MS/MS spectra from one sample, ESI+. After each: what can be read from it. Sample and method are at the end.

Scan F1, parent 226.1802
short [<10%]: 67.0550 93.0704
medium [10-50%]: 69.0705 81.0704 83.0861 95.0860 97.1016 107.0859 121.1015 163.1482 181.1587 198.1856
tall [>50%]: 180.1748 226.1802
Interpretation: Peaks explained: 180.1748 C12H22N+, 163.1482 C12H19+, 83.0861 C6H11+. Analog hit: FA 13:1;O2 | [M+H-H2O]+ | delta -0.9840 | +HN -O. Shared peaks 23, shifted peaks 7. Ion formula C13H24NO2+. Reads as O replaced by NH (such as acid to amide). The scaffold is a hypothesis. Elutes at 7.3 min.

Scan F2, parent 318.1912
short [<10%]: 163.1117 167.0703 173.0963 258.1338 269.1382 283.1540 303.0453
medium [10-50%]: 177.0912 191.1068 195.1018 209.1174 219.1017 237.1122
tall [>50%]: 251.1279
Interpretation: Assigned ions: 283.1540 C15H23O5+, 251.1279 C14H19O4+, 237.1122 C13H17O4+, 219.1017 C13H15O3+, 209.1174 C12H17O3+, 191.1068 C12H15O2+. C15H28NO6+; most likely C15H24O6 as [M+NH4]+. No structure assigned. (p = 0.99). Elutes at 7.4 min.

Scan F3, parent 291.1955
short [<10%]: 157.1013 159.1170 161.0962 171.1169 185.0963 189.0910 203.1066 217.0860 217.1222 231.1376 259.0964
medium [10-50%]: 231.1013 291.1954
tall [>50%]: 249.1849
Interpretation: Assigned ions: 249.1849 C16H25O2+, 231.1376 C15H19O2+, 203.1066 C13H15O2+, 171.1169 C13H15+. The ion is C18H27O3+. (p = 0.98). Elutes at 7.4 min.

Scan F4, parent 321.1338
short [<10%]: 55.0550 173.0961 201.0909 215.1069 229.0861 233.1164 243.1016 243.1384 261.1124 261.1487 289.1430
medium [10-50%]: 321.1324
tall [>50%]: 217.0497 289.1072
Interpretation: Assigned ions: 289.1072 C16H17O5+, 261.1124 C15H17O4+, 217.0497 C12H9O4+, 201.0909 C13H13O2+, 173.0961 C12H13O+, 55.0550 C4H7+. C17H21O6+; most likely C17H20O6 as [M+H]+. No structure assigned. (p = 0.94). Elutes at 7.5 min.

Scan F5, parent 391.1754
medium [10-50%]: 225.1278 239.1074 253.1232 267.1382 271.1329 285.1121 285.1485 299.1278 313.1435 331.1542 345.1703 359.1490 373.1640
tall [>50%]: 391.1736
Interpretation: Not annotated. Elutes at 7.6 min.

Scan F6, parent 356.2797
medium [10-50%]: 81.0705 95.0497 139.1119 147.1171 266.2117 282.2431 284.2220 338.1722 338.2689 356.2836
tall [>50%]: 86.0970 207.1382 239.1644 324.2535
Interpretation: Peaks explained: 324.2535 C19H34NO3+, 239.1644 C14H23O3+, 95.0497 C6H7O+, 86.0970 C5H12N+. C20H38NO4+; most likely C20H37NO4 as [M+H]+. No structure assigned. (p = 0.81). Elutes at 7.6 min.

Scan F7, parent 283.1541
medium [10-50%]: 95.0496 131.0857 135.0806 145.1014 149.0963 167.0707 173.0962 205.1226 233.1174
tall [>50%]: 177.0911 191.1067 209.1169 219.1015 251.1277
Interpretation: Fragments: 251.1277 C14H19O4+, 219.1015 C13H15O3+, 209.1169 C12H17O3+, 191.1067 C12H15O2+, 177.0911 C11H13O2+, 173.0962 C12H13O+. C15H23O5+; most likely C15H22O5 as [M+H]+. No structure assigned. (p = 0.91). Elutes at 7.4 min.

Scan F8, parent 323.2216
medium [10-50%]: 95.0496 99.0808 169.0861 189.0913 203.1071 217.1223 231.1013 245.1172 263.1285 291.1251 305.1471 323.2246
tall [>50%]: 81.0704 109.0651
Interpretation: Peaks explained: 109.0651 C7H9O+, 81.0704 C6H9+. The ion is C19H31O4+. (p = 0.99). Elutes at 7.3 min.

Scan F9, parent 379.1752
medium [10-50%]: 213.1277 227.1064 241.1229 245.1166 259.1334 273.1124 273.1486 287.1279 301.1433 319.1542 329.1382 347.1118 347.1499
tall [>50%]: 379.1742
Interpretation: C20H27O7+; most likely C20H26O7 as [M+H]+. No structure assigned. (p = 0.95). Elutes at 7.2 min.

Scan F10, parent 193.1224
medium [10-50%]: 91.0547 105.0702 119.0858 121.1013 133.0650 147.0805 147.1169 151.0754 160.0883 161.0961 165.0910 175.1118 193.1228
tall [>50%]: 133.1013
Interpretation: Fragment formulas: 161.0961 C11H13O+, 133.1013 C10H13+, 119.0858 C9H11+, 105.0702 C8H9+. The ion is C12H17O2+. (p = 1.00). Elutes at 7.4 min.

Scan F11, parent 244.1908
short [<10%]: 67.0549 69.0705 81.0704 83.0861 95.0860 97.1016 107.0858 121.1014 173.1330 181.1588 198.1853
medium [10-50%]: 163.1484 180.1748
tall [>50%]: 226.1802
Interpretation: Peaks explained: 226.1802 C13H24NO2+, 180.1748 C12H22N+, 163.1484 C12H19+, 81.0704 C6H9+. C13H26NO3+; most likely C13H25NO3 as [M+H]+. No structure assigned. (p = 0.99). Elutes at 7.3 min.
Candidates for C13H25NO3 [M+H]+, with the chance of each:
13-amino-13-oxotridecanoic acid, NC(=O)CCCCCCCCCCCC(=O)O (in silico), p=0.21
not listed, p=0.79

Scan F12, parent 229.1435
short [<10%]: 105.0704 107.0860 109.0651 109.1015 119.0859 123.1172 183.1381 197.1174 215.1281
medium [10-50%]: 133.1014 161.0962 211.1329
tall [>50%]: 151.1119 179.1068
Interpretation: Assigned ions: 211.1329 C12H19O3+, 179.1068 C11H15O2+, 161.0962 C11H13O+, 151.1119 C10H15O+, 133.1014 C10H13+, 109.1015 C8H13+. C12H21O4+; most likely C12H20O4 as [M+H]+. No structure assigned. (p = 0.98). Elutes at 7.3 min.

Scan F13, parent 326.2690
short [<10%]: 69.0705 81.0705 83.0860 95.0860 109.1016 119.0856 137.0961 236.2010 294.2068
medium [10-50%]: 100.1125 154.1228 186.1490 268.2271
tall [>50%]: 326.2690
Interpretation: Fragment formulas: 268.2271 C16H30NO2+, 186.1490 C10H20NO2+, 154.1228 C9H16NO+, 100.1125 C6H14N+. The ion is C19H36NO3+. (p = 0.99). Elutes at 7.4 min.

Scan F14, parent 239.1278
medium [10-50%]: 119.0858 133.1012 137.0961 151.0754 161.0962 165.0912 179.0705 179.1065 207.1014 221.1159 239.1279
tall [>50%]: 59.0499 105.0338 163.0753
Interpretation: Main product ions: 163.0753 C10H11O2+, 105.0338 C7H5O+, 59.0499 C3H7O+. C13H19O4+; most likely C13H18O4 as [M+H]+. No structure assigned. (p = 0.92). Elutes at 7.4 min.

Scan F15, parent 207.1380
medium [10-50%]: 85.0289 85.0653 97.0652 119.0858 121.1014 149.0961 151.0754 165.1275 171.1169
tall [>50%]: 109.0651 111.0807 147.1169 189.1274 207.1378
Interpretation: Main product ions: 189.1274 C13H17O+, 165.1275 C11H17O+, 149.0961 C10H13O+, 147.1169 C11H15+, 111.0807 C7H11O+, 109.0651 C7H9O+. The ion is C13H19O2+. (p = 1.00). Elutes at 7.4 min.

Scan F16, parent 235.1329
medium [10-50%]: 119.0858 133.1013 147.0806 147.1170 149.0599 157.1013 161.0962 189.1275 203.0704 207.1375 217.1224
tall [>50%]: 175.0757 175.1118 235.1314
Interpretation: Fragments: 217.1224 C14H17O2+, 175.1118 C12H15O+, 175.0757 C11H11O2+. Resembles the [M+H]+ spectrum of Terrecyclic Acid (C=C1C(=O)CC2C3CCC(C(=O)O)C12CC3(C)C, m/z 249.1485); the precursor differs by -CH2. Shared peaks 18, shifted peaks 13. Ion C14H19O3+, neutral C14H18O3. The link is tentative. Elutes at 7.4 min.

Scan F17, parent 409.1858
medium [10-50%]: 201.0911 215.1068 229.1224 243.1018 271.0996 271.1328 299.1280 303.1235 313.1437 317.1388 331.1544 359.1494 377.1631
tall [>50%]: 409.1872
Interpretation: Fragments: 331.1544 C19H23O5+, 317.1388 C18H21O5+, 299.1280 C18H19O4+, 271.1328 C17H19O3+. C21H29O8+; most likely C21H28O8 as [M+H]+. No structure assigned. (p = 0.94). Elutes at 7.2 min.

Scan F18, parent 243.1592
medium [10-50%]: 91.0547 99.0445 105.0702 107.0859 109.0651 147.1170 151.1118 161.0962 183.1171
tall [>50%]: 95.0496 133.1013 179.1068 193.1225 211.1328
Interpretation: C13H23O4+; most likely C13H22O4 as [M+H]+. No structure assigned. (p = 0.95). Elutes at 7.5 min.
Candidates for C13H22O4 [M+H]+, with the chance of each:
methyl 8,11-dioxododecanoate, COC(=O)CCCCCCC(=O)CCC(C)=O, p=0.11
not listed, p=0.89

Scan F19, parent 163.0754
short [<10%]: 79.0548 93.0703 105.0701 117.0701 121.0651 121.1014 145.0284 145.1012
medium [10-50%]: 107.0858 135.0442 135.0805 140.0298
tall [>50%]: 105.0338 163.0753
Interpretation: Main product ions: 135.0805 C9H11O+, 135.0442 C8H7O2+, 107.0858 C8H11+, 105.0338 C7H5O+. The ion is C10H11O2+. (p = 1.00). Elutes at 7.5 min.

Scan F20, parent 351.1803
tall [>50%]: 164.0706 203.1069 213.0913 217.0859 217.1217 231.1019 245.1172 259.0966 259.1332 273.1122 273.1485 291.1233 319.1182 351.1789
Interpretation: Main product ions: 291.1233 C16H19O5+, 245.1172 C15H17O3+, 231.1019 C14H15O3+. The ion is C19H27O6+. (p = 0.97). Elutes at 7.2 min.

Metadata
Source given for the study: dissolved organic matter
MS platform: Q Exactive Plus
Preparation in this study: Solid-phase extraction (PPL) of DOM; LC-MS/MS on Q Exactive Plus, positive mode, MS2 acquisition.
Material: dissolved organic matter, PPL extract
Title: NIOZ data for DOM interlaboratory study
